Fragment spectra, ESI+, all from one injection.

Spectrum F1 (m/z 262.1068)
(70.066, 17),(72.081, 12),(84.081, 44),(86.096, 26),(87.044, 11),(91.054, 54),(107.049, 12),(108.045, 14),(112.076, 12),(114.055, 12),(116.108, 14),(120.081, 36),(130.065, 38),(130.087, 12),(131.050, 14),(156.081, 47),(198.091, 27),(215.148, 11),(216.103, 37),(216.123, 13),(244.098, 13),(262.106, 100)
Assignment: The ion is C14H16NO4+. Likely class: Carboxylic acids and derivatives. Confidence 0.99. Retention 0.5 min.

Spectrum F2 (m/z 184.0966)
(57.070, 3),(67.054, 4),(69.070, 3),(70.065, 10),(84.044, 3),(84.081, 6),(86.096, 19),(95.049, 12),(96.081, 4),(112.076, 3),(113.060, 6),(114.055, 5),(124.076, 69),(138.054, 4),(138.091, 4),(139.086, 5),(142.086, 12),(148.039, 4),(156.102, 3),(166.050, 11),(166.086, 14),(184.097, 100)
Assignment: Main product ions: 166.086 C9H12NO2+, 142.086 C7H12NO2+, 124.076 C7H10NO+, 95.049 C6H7O+, 86.096 C5H12N+, 70.065 C4H8N+. The ion is C9H14NO3+. May be an in-source fragment. Confidence 1.00. Retention 0.5 min.

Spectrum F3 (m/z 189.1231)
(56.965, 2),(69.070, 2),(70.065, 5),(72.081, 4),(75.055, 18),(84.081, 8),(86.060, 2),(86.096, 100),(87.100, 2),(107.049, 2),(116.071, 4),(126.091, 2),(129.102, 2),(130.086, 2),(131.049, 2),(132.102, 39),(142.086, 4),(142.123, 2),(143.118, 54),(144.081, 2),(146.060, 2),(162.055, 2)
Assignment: Neutral losses: CH2O2 (formic acid (or H2O + CO)) to 143.118. Marker ions: 86.096 leucine/isoleucine immonium. C8H16N2O3, seen as [M+H]+. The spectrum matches Gly-Ile, CCC(C)C(NC(=O)CN)C(=O)O (MSI level 2). Alternative with the same formula: Gly-Leu (CC(C)CC(N=C(O)CN)C(=O)O). Class: Carboxylic acids and derivatives. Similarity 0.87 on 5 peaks. Retention 0.5 min.

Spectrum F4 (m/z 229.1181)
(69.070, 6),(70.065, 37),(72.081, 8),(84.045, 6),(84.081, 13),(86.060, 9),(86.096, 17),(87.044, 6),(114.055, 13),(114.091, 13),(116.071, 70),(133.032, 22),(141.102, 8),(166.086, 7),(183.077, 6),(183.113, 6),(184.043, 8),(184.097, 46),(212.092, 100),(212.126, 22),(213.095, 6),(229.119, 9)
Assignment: Assigned ions: 212.092 C10H14NO4+, 184.097 C9H14NO3+, 116.071 C5H10NO2+, 70.065 C4H8N+. Likely formula C10H16N2O4 ([M+H]+, ion C10H17N2O4+). Likely class: Carboxylic acids and derivatives. Confidence 0.95. Retention 0.5 min.
Ranked candidates for C10H16N2O4 [M+H]+: NC(=O)CCCC(=O)N1CCCC1C(=O)O (in silico) 0.22; CC(CC(N)=O)C(=O)N1CCCC1C(=O)O 0.04; not listed 0.74

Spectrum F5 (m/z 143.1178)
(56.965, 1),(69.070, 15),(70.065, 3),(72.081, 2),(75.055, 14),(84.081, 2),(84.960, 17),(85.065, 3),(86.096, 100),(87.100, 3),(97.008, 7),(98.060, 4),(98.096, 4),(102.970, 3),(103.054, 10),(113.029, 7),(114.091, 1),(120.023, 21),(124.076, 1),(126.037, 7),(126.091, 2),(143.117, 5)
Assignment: The ion is C7H15N2O+. Likely class: Carboxylic acids and derivatives. May be an in-source fragment. Confidence 1.00. Retention 0.6 min.

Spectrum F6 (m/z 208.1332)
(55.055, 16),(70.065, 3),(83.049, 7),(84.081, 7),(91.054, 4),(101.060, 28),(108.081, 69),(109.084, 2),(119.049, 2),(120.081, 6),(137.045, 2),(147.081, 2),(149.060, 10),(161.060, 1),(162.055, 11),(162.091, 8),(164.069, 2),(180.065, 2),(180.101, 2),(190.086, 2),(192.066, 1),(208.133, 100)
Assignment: Assigned ions: 108.081 C7H10N+, 101.060 C5H9O2+, 55.055 C4H7+. The ion is C12H18NO2+. Confidence 1.00. Retention 0.6 min.

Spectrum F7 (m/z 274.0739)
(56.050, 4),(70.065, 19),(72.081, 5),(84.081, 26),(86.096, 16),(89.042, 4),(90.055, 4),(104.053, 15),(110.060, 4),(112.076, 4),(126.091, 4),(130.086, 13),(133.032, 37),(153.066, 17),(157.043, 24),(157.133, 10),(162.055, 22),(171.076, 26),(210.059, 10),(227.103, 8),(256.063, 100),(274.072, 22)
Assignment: Fragments: 256.063 C11H14NO4S+, 162.055 C9H8NO2+, 133.032 C5H9O2S+, 86.096 C5H12N+, 84.081 C5H10N+, 70.065 C4H8N+. Likely formula C11H15NO5S ([M+H]+, ion C11H16NO5S+). Likely class: Carboxylic acids and derivatives. Confidence 0.94. Retention 0.6 min.
Ranked candidates for C11H15NO5S [M+H]+: CSCCC(NC(=O)c1ccc(CO)o1)C(=O)O (in silico) 0.16; not listed 0.84

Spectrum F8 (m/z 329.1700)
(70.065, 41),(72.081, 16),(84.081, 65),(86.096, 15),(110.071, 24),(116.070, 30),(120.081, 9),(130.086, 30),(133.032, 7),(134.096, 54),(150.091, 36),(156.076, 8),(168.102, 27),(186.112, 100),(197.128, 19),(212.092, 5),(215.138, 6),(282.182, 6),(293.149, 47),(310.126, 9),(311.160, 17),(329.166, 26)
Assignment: Peaks explained: 293.149 C15H21N2O4+, 186.112 C9H16NO3+, 134.096 C9H12N+, 84.081 C5H10N+. The ion is C15H25N2O6+. Likely class: Carboxylic acids and derivatives. Confidence 1.00. Retention 0.6 min.

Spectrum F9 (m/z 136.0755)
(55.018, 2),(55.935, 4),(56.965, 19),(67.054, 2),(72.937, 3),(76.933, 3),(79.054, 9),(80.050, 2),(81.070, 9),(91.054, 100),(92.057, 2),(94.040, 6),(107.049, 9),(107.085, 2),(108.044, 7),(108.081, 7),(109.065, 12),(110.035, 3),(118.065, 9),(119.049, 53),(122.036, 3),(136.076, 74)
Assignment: Peaks explained: 119.049 C8H7O+, 109.065 C7H9O+, 91.054 C7H7+, 79.054 C6H7+. The ion is C8H10NO+. May be an in-source fragment. Confidence 1.00. Retention 0.6 min.

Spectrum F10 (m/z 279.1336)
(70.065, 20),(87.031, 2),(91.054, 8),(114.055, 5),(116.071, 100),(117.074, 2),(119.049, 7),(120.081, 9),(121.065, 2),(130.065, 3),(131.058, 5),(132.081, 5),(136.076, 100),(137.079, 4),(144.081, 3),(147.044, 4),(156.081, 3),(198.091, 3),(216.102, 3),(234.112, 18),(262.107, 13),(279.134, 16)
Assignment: Fragments: 136.076 C8H10NO+, 116.071 C5H10NO2+, 70.065 C4H8N+. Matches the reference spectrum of tyrosyl-proline. Formula C14H18N2O4, ion [M+H]+, structure NC(Cc1ccc(O)cc1)C(=O)N1CCCC1C(=O)O. Stereochemistry is not determined. Compound class: Organic acids and derivatives / Carboxylic acids and derivatives. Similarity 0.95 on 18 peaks. Retention 0.6 min.

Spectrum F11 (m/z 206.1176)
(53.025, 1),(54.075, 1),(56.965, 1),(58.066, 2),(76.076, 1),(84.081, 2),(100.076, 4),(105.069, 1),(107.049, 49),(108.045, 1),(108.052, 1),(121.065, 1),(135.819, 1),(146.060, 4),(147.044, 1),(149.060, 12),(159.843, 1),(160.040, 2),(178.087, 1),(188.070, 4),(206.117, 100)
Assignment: The ion is C12H16NO2+. Confidence 0.99. Retention 0.6 min.

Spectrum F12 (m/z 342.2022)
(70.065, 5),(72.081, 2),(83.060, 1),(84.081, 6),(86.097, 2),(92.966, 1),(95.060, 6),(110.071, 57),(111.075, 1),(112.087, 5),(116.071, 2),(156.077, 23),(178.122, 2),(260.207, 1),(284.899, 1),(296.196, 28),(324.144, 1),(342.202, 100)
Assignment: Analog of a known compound (CCCCCCCCC(=O)NC(Cc1c[nH]cn1)C(=O)O); mass difference +46.0055, +CH2O2. Ion C16H28N3O5+, neutral C16H27N3O5. The formula is firmer than the structure. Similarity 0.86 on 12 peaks. Retention 0.6 min.

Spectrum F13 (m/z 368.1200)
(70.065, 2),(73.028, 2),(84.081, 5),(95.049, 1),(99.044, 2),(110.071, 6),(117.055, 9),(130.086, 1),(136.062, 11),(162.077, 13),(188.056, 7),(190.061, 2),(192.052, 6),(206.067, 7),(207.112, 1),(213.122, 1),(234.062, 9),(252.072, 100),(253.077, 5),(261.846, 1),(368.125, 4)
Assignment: Peaks explained: 252.072 C9H10N5O4+, 234.062 C9H8N5O3+, 188.056 C8H6N5O+, 162.077 C7H8N5+, 136.062 C5H6N5+, 117.055 C5H9O3+. Likely formula C14H17N5O7 ([M+H]+, ion C14H18N5O7+). Likely class: Purine nucleosides. Confidence 1.00. Retention 0.7 min.
Ranked candidates for C14H17N5O7 [M+H]+: O=C(O)CC(Nc1ncnc2c1ncn2C1CC(O)C(CO)O1)C(=O)O (in silico) 0.21; not listed 0.79

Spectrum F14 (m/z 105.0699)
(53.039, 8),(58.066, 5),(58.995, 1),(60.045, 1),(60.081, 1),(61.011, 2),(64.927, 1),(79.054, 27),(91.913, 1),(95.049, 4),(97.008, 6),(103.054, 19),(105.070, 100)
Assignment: Main product ions: 79.054 C6H7+, 53.039 C4H5+. The ion is C8H9+. Confidence 1.00. Retention 0.7 min.

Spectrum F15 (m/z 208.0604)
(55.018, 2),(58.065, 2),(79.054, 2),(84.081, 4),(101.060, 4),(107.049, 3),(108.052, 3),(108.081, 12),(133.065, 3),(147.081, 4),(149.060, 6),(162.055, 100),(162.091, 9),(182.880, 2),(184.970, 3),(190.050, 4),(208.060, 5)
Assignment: Main product ions: 162.055 C9H8NO2+, 108.081 C7H10N+. Likely formula C10H9NO4 ([M+H]+, ion C10H10NO4+). Confidence 0.91. Retention 0.7 min.

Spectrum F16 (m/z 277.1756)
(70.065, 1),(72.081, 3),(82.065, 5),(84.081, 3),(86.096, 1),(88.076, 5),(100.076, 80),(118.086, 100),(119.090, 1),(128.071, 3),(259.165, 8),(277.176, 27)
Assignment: Fragments: 259.165 C12H23N2O4+, 118.086 C5H12NO2+, 100.076 C5H10NO+, 88.076 C4H10NO+, 82.065 C5H8N+. Likely formula C12H24N2O5 ([M+H]+, ion C12H25N2O5+). Likely class: Carboxylic acids and derivatives. Confidence 1.00. Retention 0.7 min.

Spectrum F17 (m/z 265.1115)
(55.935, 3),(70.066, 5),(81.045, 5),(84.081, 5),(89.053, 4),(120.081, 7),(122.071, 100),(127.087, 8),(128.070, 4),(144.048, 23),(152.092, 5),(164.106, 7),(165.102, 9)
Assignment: Fragments: 165.102 C9H13N2O+, 144.048 C6H10NOS+, 122.071 C6H8N3+. The ion is C12H17N4OS+. Likely class: Diazines. Confidence 0.99. Retention 0.8 min.

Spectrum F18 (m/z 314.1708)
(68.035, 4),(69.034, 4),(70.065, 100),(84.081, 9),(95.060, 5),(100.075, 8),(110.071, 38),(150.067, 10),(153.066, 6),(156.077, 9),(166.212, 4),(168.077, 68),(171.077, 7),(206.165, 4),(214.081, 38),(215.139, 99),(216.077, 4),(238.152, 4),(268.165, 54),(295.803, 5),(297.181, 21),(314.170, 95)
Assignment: Likely formula C14H23N3O5 ([M+H]+, ion C14H24N3O5+). Likely class: Carboxylic acids and derivatives. Confidence 0.85. Retention 0.8 min.

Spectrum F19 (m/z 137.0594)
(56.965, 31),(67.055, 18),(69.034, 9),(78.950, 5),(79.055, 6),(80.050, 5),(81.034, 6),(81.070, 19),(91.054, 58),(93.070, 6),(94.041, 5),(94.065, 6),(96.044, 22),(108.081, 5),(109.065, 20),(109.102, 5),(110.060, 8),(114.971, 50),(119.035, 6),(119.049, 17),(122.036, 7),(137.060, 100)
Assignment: Fragments: 109.065 C7H9O+, 91.054 C7H7+, 81.070 C6H9+, 67.055 C5H7+. The ion is C8H9O2+. Confidence 1.00. Retention 0.9 min.
Ranked candidates for C8H8O2 [M+H]+: Phenylacetic acid, O=C(O)Cc1ccccc1 0.13; 5-[(E)-but-2-enylidene]furan-2-one, CC=CC=C1C=CC(=O)O1 0.03; not listed 0.84

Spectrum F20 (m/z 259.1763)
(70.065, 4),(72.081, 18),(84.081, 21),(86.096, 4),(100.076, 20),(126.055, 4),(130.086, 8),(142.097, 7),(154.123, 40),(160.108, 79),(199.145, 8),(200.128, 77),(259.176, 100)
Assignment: Fragment formulas: 200.128 C10H18NO3+, 160.108 C6H14N3O2+, 154.123 C9H16NO+, 100.076 C5H10NO+, 84.081 C5H10N+, 72.081 C4H10N+. Likely formula C11H22N4O3 ([M+H]+, ion C11H23N4O3+). Likely class: Carboxylic acids and derivatives. Confidence 0.98. Retention 0.9 min.
Ranked candidates for C11H22N4O3 [M+H]+: CC(C)C(NC(=O)CCCCNC(=N)N)C(=O)O (in silico) 0.19; not listed 0.81

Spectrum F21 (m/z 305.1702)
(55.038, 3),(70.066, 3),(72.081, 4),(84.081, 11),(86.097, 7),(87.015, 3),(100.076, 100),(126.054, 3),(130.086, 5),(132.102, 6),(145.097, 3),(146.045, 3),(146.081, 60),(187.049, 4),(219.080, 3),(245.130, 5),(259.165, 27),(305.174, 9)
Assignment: Assigned ions: 146.081 C6H12NO3+, 100.076 C5H10NO+. Likely formula C13H24N2O6 ([M+H]+, ion C13H25N2O6+). Likely class: Carboxylic acids and derivatives. Confidence 0.98. Retention 0.9 min.
Ranked candidates for C13H24N2O6 [M+H]+: CCC(C)C(NC(=O)C(NC(C)C(=O)O)C(C)O)C(=O)O (in silico) 0.05; CCC(C)C(NC(=O)C(C)NC(C(=O)O)C(C)O)C(=O)O (in silico) 0.05; not listed 0.90

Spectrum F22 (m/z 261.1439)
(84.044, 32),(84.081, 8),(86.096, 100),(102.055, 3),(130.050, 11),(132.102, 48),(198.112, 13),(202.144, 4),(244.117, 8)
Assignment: Marker ions: 86.096 leucine/isoleucine immonium. gamma-Glutamylleucine, C11H20N2O5, [M+H]+, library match (level 2). SMILES CC(C)CC(N=C(O)CCC(N)C(=O)O)C(=O)O A positional isomer or stereoisomer could give the same spectrum. Belongs to Carboxylic acids and derivatives. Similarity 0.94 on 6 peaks. Retention 1.0 min.

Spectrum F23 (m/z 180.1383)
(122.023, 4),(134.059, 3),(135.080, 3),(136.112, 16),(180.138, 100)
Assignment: Fragments: 136.112 C9H14N+, 135.080 C9H11O+. The ion is C11H18NO+. Confidence 0.99. Retention 1.0 min.

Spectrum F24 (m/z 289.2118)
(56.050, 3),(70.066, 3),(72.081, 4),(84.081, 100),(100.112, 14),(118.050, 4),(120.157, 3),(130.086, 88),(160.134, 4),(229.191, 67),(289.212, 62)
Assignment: Fragment formulas: 229.191 C12H25N2O2+, 130.086 C6H12NO2+, 84.081 C5H10N+. Likely formula C14H28N2O4 ([M+H]+, ion C14H29N2O4+). Likely class: Carboxylic acids and derivatives. Confidence 0.96. Retention 1.1 min.

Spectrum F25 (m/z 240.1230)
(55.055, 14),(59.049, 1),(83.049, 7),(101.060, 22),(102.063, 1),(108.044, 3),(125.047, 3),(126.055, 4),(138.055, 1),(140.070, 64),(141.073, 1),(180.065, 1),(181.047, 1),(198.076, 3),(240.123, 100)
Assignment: Peaks explained: 140.070 C7H10NO2+, 101.060 C5H9O2+, 83.049 C5H7O+, 55.055 C4H7+. The ion is C12H18NO4+. Confidence 0.99. Retention 1.1 min.

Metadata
Source: Mus musculus
MS platform: Q Exactive
Latitude and longitude as deposited: 42.06 N, 87.67 W
Extract: methanol-water (1:1)
Material: stool
Method: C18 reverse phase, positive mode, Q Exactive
Treatment: BBS (control)
Strain: C57BL/6N
Sleep: sleep deprivation
Time: pre sleep deprivation
Study: ONR Primary - Stool
